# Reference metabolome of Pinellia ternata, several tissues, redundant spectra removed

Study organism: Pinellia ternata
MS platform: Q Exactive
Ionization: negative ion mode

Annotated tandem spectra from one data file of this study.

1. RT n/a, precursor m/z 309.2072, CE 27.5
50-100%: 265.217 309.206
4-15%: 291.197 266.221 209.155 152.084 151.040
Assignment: Ion formula C18H29O4-; adduct and structure open.

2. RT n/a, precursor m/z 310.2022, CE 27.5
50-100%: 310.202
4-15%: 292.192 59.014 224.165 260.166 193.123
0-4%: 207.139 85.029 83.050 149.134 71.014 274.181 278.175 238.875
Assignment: Likely formula C17H29NO4 ([M-H]-, ion C17H28NO4-).

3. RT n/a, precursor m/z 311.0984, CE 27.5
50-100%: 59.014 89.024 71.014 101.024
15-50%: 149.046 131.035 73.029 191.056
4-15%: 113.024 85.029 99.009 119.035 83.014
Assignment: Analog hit: Melibiose | OCC1OC(OCC2OC(O)C(O)C(O)C2O)C(O)C(O)C1O | [M-H]- | delta -30.0106 | -CH2O. (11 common, 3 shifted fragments) Ion C11H19O10-, neutral C11H20O10.

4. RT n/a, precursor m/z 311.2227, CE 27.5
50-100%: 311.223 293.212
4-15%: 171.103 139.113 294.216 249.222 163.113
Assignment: Ion formula C18H31O4-; adduct and structure open. Likely class: Fatty Acyls.

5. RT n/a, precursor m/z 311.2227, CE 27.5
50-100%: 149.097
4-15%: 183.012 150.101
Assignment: Ion formula C18H31O4-; adduct and structure open.

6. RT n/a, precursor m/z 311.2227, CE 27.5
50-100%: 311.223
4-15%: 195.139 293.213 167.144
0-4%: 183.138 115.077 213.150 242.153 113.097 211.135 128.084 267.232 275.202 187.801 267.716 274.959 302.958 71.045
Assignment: Ion formula C18H31O4-; adduct and structure open. Likely class: Fatty Acyls.

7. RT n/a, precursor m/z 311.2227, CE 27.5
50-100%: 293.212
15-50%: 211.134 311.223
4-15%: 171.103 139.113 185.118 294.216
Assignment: Ion formula C18H31O4-; adduct and structure open. Likely class: Fatty Acyls.

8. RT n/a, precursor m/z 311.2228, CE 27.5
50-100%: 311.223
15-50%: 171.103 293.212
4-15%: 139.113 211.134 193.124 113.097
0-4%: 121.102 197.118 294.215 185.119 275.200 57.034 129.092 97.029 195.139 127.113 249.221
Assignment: Ion formula C18H31O4-; adduct and structure open. Likely class: Fatty Acyls.

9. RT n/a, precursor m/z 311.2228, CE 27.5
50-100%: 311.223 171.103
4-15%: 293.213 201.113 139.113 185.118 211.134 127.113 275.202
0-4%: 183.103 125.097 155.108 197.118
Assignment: Ion formula C18H31O4-; adduct and structure open.

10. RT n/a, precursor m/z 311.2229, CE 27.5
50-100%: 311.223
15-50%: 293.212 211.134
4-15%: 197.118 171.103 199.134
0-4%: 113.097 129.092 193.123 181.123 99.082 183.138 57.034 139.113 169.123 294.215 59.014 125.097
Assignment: Ion formula C18H31O4-; adduct and structure open.

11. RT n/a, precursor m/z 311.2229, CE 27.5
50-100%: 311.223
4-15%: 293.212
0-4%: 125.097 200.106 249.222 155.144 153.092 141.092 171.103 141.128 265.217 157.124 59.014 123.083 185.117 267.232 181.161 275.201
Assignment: Ion formula C18H31O4-; adduct and structure open. Likely class: Fatty Acyls.

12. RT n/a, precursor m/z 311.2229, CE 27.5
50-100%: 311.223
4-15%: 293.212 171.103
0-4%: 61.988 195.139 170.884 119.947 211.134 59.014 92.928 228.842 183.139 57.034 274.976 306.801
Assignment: Ion formula C18H31O4-; adduct and structure open. Likely class: Fatty Acyls.

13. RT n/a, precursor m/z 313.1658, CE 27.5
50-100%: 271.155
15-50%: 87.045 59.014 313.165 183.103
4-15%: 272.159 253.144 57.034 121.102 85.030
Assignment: Likely formula C16H26O6 ([M-H]-, ion C16H25O6-).

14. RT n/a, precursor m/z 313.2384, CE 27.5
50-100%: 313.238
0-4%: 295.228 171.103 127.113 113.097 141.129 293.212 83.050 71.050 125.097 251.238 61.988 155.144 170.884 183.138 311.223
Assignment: Ion formula C18H33O4-; adduct and structure open. Likely class: Fatty Acyls.

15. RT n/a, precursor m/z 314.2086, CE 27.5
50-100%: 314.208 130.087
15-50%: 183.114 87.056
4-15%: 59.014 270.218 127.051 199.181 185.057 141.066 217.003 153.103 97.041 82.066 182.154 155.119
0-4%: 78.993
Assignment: Ion formula C15H28N3O4-; adduct and structure open.

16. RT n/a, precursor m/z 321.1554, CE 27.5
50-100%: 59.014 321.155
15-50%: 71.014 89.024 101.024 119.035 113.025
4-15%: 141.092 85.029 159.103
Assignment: Likely formula C14H26O8 ([M-H]-, ion C14H25O8-).

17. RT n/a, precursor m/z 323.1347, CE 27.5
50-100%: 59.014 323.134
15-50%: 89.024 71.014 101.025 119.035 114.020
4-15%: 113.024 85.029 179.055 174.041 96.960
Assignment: Likely formula C13H24O9 ([M-H]-, ion C13H23O9-).

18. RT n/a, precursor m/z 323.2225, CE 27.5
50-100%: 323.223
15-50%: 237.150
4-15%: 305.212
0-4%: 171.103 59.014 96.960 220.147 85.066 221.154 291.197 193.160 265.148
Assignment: Ion formula C19H31O4-; adduct and structure open.

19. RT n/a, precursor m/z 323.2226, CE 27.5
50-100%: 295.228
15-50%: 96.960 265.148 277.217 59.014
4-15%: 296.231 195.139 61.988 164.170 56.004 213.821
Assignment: Ion formula C19H31O4-; adduct and structure open.

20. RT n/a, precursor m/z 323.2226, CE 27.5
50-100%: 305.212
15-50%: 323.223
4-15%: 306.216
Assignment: Ion formula C19H31O4-; adduct and structure open.
